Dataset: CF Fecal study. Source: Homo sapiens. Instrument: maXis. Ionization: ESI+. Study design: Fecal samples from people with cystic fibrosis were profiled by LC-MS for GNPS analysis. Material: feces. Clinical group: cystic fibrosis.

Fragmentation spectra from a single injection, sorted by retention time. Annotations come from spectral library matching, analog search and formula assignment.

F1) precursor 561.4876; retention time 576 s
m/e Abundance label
561.4876 999 C36H65O4+ precursor
544.4780 80
543.4755 178 C36H63O3+ (loss of H2O)
526.4695 24
525.4664 52 C36H61O2+ (loss of 2 H2O)
377.3389 23 C25H45O2+
281.2463 39 C18H33O2+
279.2323 67 C18H31O2+
265.2163 31 C17H29O2+
264.2379 23
263.2376 89 C18H31O+
245.2269 31 C18H29+
175.1489 23 C13H19+
151.1476 25 C11H19+
149.1329 32 C11H17+
137.1327 48 C10H17+
135.1170 29 C10H15+
123.1169 52 C9H15+
121.1008 35 C9H13+
109.1015 79 C8H13+
107.0848 31 C8H11+
95.0853 39 C7H11+
What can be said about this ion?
The ion is C36H65O4+.

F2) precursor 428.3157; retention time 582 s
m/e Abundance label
428.3152 171 C27H42NO3+ precursor
382.3098 99 C26H40NO+ (loss of CH2O2)
343.1695 78
331.2695 39
325.1597 46
297.1674 39
263.2423 49
245.2241 50
218.1271 52
205.1240 45
191.1058 90
189.1282 50
177.0920 69
167.0903 92
166.0859 999 C9H12NO2+
165.0910 338
163.1496 36
163.1101 52
149.0610 37
121.0828 91
120.0806 539 C8H10N+
103.0540 83
What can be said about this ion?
C27H41NO3, [M+H]+: FA 18:2 amide of phenylalanine or an isomer (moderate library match). Double-bond position and branching are not determined. Compound class: N-acyl amide.

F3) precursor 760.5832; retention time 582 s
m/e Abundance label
760.5815 299 C42H83NO8P+ precursor
758.5724 53
575.4949 48
478.2383 73
444.2508 49
394.3328 193 C24H44NO3+
393.2815 51
392.2796 186 C23H38NO4+
391.2813 648
337.2708 52
319.2219 53
306.2825 66
185.0794 124
184.0730 999 C5H15NO4P+
166.0671 44
132.1038 148
124.9989 120 C2H6O4P+
Best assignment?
PC 34:1, C42H82NO8P, [M+H]+; phosphatidylcholine by its class-specific fragments. Only the total of carbons and double bonds is known.

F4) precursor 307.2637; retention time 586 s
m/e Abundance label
307.2631 999 C20H35O2+ precursor
289.2516 120 C20H33O+ (loss of H2O)
271.2423 64 C20H31+ (loss of 2 H2O)
237.1864 77 C15H25O2+ (loss of C5H10)
223.1697 86 C14H23O2+ (loss of C6H12)
209.1526 217 C13H21O2+ (loss of C7H14)
207.1735 65 C14H23O+
195.1376 79 C12H19O2+
193.1583 76 C13H21O+
191.1426 77 C13H19O+
187.1467 79
179.1805 74 C13H23+
173.1330 188
165.1623 62
151.1474 114 C11H19+
137.1324 75 C10H17+
135.1156 69
123.1165 119 C9H15+
121.1004 93 C9H13+
109.1011 248 C8H13+
107.0863 75 C8H11+
95.0852 160 C7H11+
Which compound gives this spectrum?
The ion is C20H35O2+.

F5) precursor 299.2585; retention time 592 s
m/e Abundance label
297.2798 38
275.2550 122
266.2596 83
265.2547 55
258.2500 162
257.2468 999 C16H33O2+ (loss of C2H2O)
253.2536 55 C17H33O+ (loss of CH2O2)
247.2426 201
240.2405 45
239.2359 52 C16H31O+ (loss of C2H4O2)
221.2231 81
199.1672 64
185.1540 66 C11H21O2+
173.1551 57
165.1627 63 C12H21+
153.1272 60 C10H17O+
149.1310 73
137.1353 37
135.1192 74
109.0991 62
What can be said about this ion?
Likely formula C18H34O3 ([M+H]+, ion C18H35O3+).
Candidates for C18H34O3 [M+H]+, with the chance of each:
0.25 2-oxoethyl hexadecanoate, CCCCCCCCCCCCCCCC(=O)OCC=O
0.16 acetyl hexadecanoate, CCCCCCCCCCCCCCCC(=O)OC(C)=O
0.59 none of these

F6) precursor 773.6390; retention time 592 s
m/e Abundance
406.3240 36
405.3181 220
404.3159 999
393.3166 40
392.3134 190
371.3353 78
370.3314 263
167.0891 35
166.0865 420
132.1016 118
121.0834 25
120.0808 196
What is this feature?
No confident match or formula.

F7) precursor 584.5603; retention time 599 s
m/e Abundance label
584.5589 999 C36H74NO4+ precursor
582.5507 106
570.5247 70
569.5300 62
567.5549 209
566.5487 508 C36H72NO3+ (loss of H2O)
549.5453 107
548.5435 187 C36H70NO2+ (loss of 2 H2O)
530.5322 61 C36H68NO+ (loss of 3 H2O)
340.3213 77 C21H42NO2+
299.3120 173
298.3100 410 C19H40NO+
297.2775 67 C19H37O2+
281.3064 64
280.2998 171 C19H38N+
268.3007 119 C18H38N+
268.2626 131 C17H34NO+
265.2579 58
242.2887 58
184.1691 77 C11H22NO+
139.1132 62
123.1173 69 C9H15+
Identity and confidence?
Likely formula C36H73NO4 ([M+H]+, ion C36H74NO4+). Class: Sphingolipids.

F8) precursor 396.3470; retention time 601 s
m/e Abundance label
396.3467 501 C24H46NO3+ precursor
394.3050 25
379.3402 20
378.3356 55 C24H44NO2+ (loss of H2O)
351.3490 28
351.1950 24
350.3415 240 C23H44NO+ (loss of CH2O2)
349.1922 30
331.1744 21
265.2516 106 C18H33O+
161.0027 20
135.1165 29
133.1042 58
132.1018 999 C6H14NO2+
111.1151 20
Identity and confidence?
The ion is C24H46NO3+.

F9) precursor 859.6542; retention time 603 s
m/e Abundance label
468.3420 53
432.3371 48
431.3349 280
430.3312 981 C27H44NO3+
412.3220 21
265.2543 22
247.2420 21
167.0896 138
166.0864 999 C9H12NO2+
149.0596 28
121.0834 26
120.0803 347 C8H10N+
Annotation?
The ion is C54H87N2O6+. Class: Carboxylic acids and derivatives.

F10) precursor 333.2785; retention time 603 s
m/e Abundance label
333.2802 999 C22H37O2+ precursor
315.2688 85 C22H35O+ (loss of H2O)
297.2556 77
277.2151 91 C18H29O2+ (loss of C4H8)
263.2002 57 C17H27O2+ (loss of C5H10)
251.1990 59 C16H27O2+ (loss of C6H10)
249.1838 124 C16H25O2+ (loss of C6H12)
237.1849 60 C15H25O2+ (loss of C7H12)
235.1694 88 C15H23O2+ (loss of C7H14)
221.1530 73 C14H21O2+
205.1954 60 C15H25+
185.1303 57
177.1634 78 C13H21+
159.1206 56
149.1322 109 C11H17+
145.1028 57
135.1163 242 C10H15+
131.0857 110 C10H11+
123.1156 62
121.1000 145
107.0859 88 C8H11+
105.0688 98 C8H9+
Annotation?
The ion is C22H37O2+. Class: Fatty Acyls.

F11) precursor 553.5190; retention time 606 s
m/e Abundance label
535.4154 90
366.3732 64
298.2807 246
297.2787 999 C19H37O2+
271.1321 68
269.1157 95
266.2511 86
265.2514 569 C18H33O+
257.2469 66 C16H33O2+
248.2454 71
247.2420 215 C18H31+
239.2357 64 C16H31O+
209.1904 55 C14H25O+
195.1759 73
185.1549 57
177.1619 58
170.1546 291
153.1264 79 C10H17O+
149.1318 157 C11H17+
139.1118 54 C9H15O+
135.1160 123 C10H15+
91.0566 63
Identity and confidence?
The ion is C35H69O4+.

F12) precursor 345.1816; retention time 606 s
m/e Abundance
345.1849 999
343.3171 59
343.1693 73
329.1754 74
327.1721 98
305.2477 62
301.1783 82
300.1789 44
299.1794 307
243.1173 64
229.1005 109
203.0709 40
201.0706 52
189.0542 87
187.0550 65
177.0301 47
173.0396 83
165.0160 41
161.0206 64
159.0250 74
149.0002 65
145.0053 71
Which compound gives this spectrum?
No confident match or formula.

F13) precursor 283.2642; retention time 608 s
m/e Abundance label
266.2564 137
265.2525 659 C18H33O+ (loss of H2O)
248.2444 145
247.2417 999 C18H31+ (loss of 2 H2O)
209.1899 108 C14H25O+ (loss of C4H10O)
205.1933 101
195.1738 172 C13H23O+ (loss of C5H12O)
191.1788 197
181.1577 251 C12H21O+
177.1640 240
167.1427 301 C11H19O+
163.1482 319
153.1277 185 C10H17O+
149.1329 452 C11H17+
139.1112 201 C9H15O+
135.1165 373 C10H15+
125.0958 102 C8H13O+
121.1009 219 C9H13+
111.0797 108 C7H11O+
107.0858 172 C8H11+
97.0643 106 C6H9O+
95.0854 143 C7H11+
Which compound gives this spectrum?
The ion is C18H35O2+.

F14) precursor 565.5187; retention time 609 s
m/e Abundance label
548.5112 39
547.5074 90 C36H67O3+ (loss of H2O)
530.4995 60
529.4969 145 C36H65O2+ (loss of 2 H2O)
284.2663 129
283.2634 578 C18H35O2+
266.2561 166
265.2534 999 C18H33O+
248.2461 43
247.2417 202 C18H31+
227.2018 39
213.1848 41 C13H25O2+
199.1694 43 C12H23O2+
171.1381 41 C10H19O2+
167.1432 39
163.1475 53 C12H19+
153.1270 47 C10H17O+
149.1324 71 C11H17+
139.1109 42 C9H15O+
135.1166 93 C10H15+
121.1011 61 C9H13+
109.1006 45 C8H13+
What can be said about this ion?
The ion is C36H69O4+. Class: Fatty Acyls.

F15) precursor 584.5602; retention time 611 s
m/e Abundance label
584.5594 999 C36H74NO4+ precursor
582.5517 34
568.5506 47
567.5502 108
566.5479 422 C36H72NO3+ (loss of H2O)
548.5363 99
340.3259 30
316.3199 62 C19H42NO2+
300.3100 31
299.3134 140
299.2861 36
298.3092 418 C19H40NO+
297.2802 33 C19H37O2+
281.3038 85
280.3017 291 C19H38N+
268.2994 63 C18H38N+
268.2604 40
249.1816 35
241.2690 38
151.1472 40 C11H19+
109.1011 59 C8H13+
95.0829 52
What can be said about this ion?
Likely formula C36H73NO4 ([M+H]+, ion C36H74NO4+). Class: Sphingolipids.

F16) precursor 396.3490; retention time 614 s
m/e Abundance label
396.3472 838 C24H46NO3+ precursor
394.2965 185
350.3411 189 C23H44NO+ (loss of CH2O2)
297.2573 202 C22H33+ (loss of C2H13NO3)
283.2408 85 C21H31+
265.2532 76 C18H33O+
257.2266 85
255.2127 78
247.2434 91 C18H31+
215.1783 105 C16H23+
187.1472 110 C14H19+
175.1497 193
173.1344 158
161.1311 157
159.1170 164 C12H15+
149.1335 77 C11H17+
147.1169 258 C11H15+
137.1325 105 C10H17+
135.1163 128 C10H15+
133.1031 161
132.1023 999 C6H14NO2+
119.0848 81 C9H11+
What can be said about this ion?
The ion is C24H46NO3+.

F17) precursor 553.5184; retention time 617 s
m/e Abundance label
517.4991 45 C35H65O2+ (loss of 2 H2O)
298.2826 282
297.2790 999 C19H37O2+
283.2626 78 C18H35O2+
271.2622 97 C17H35O2+
266.2534 132
265.2527 695 C18H33O+
257.2480 53 C16H33O2+
255.2314 56 C16H31O2+
248.2441 96
247.2428 255 C18H31+
191.1788 51 C14H23+
167.1425 55 C11H19O+
165.0897 48
153.1293 62
151.1481 55 C11H19+
149.1322 122 C11H17+
135.1169 151 C10H15+
121.1014 106 C9H13+
111.1153 75
109.1007 56 C8H13+
107.0842 48
Which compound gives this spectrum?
The ion is C35H69O4+. Class: Fatty Acyls.

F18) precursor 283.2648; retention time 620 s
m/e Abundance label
265.2531 817 C18H33O+ (loss of H2O)
248.2455 175
247.2422 999 C18H31+ (loss of 2 H2O)
209.1906 186 C14H25O+ (loss of C4H10O)
195.1746 253 C13H23O+ (loss of C5H12O)
191.1790 223
181.1582 256 C12H21O+
177.1643 380
167.1429 236 C11H19O+
163.1476 335
153.1277 254 C10H17O+
149.1322 430 C11H17+
139.1123 403 C9H15O+
135.1165 449 C10H15+
125.0956 166 C8H13O+
123.1176 142 C9H15+
121.1006 335 C9H13+
111.1169 159 C8H15+
111.0806 126 C7H11O+
109.1010 297 C8H13+
107.0853 211 C8H11+
97.0635 128
Best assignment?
The ion is C18H35O2+.

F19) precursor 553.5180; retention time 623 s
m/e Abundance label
355.1701 83
298.2806 241
297.2789 999 C19H37O2+
285.2457 50
266.2561 143
265.2531 600 C18H33O+
247.2411 230 C18H31+
185.1519 57
184.1659 55
181.1554 60
177.1632 68 C13H21+
170.1520 57
157.1206 75
149.1322 122 C11H17+
139.1123 61 C9H15O+
135.1167 163 C10H15+
125.0953 52 C8H13O+
123.1177 65 C9H15+
121.1017 81 C9H13+
111.1182 66
111.0808 61 C7H11O+
107.0856 108 C8H11+
Best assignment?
The ion is C35H69O4+. Class: Fatty Acyls.

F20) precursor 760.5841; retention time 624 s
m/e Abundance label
760.5792 429 C42H83NO8P+ precursor
756.5870 43
575.5023 42 C37H67O4+
420.3148 48
419.3166 142
418.3293 70
393.2996 83 C24H41O4+
377.3035 49 C24H41O3+
366.3068 44
365.3014 131
357.2694 57
337.2690 48
307.2862 40
306.2743 42
185.0760 93
184.0739 999 C5H15NO4P+
125.0008 45 C2H6O4P+
Which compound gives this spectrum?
Level 3: PC 34:1 | C42H82NO8P | [M+H]+.

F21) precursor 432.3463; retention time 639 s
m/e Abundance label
432.3457 155 C27H46NO3+ precursor
386.3351 65
265.2507 29
247.2410 41
167.0909 71
166.0867 999 C9H12NO2+
166.0498 29
149.0599 52 C9H9O2+
131.0468 28
126.0875 21
121.0853 27
120.0811 538 C8H10N+
111.1195 22
105.0689 49
103.0540 45 C8H7+
What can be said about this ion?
[M+H]+ of C27H45NO3; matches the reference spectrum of CCCCCCCCCCCCCCCCCC(=O)NC(Cc1ccccc1)C(=O)O. The spectrum does not place double bonds or branches.

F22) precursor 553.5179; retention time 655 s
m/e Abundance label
299.2841 31
298.2839 215
297.2790 999 C19H37O2+
266.2564 88
265.2528 370 C18H33O+
257.2500 56
248.2458 49
247.2421 262 C18H31+
213.1849 33
191.1776 39
185.1527 40 C11H21O2+
177.1625 33
165.1597 35
163.1503 84
149.1332 81 C11H17+
139.1103 46
135.1176 75 C10H15+
125.0984 32
121.1001 67 C9H13+
111.1150 74
107.0856 49 C8H11+
95.0844 31
Annotation?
The ion is C35H69O4+.

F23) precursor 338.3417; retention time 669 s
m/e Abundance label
338.3409 999 C22H44NO+ precursor
321.3156 260 C22H41O+ (loss of NH3)
304.3088 36
303.3035 84 C22H39+ (loss of H2O + NH3)
279.2640 33
254.2550 62
251.2326 59
175.1477 58 C13H19+
170.1578 63
163.1463 34
135.1206 46
123.1181 36
121.1000 36
107.0847 50 C8H11+
What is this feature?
The ion is C22H44NO+.

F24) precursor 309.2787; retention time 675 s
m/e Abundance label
309.2777 221 C20H37O2+ precursor
264.2393 137
263.2360 985 C18H31O+ (loss of C2H6O)
246.2278 190
245.2262 999 C18H29+ (loss of C2H8O2)
221.2295 164
207.1753 135 C14H23O+
193.1597 188 C13H21O+
179.1787 155 C13H23+
175.1472 230
165.1628 154 C12H21+
161.1317 250 C12H17+
149.1338 141
147.1151 225
139.1134 130
135.1149 195
133.1010 227 C10H13+
123.1158 211 C9H15+
121.1006 178 C9H13+
109.1025 151
107.0850 143 C8H11+
95.0844 139
What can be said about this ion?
Likely formula C20H36O2 ([M+H]+, ion C20H37O2+). Class: Fatty Acyls.

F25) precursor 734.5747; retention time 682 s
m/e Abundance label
734.5775 72 C40H80NO10+ precursor
732.5145 83
717.5160 60
716.5680 82 C40H78NO9+ (loss of H2O)
574.5258 87
573.5271 340
572.5231 999 C34H70NO5+
555.5125 159 C38H67O2+
554.5156 267 C34H68NO4+
536.4960 107 C38H64O+•
361.1866 54 C17H29O8+
304.2590 87
300.2891 199 C18H38NO2+
283.2836 54
282.2790 284 C18H36NO+
272.2545 80
265.2572 78
264.2670 222 C18H34N+
252.2712 77
184.0711 112
159.1201 54
135.1176 72 C10H15+
What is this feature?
Likely formula C40H79NO10 ([M+H]+, ion C40H80NO10+). Class: Sphingolipids.
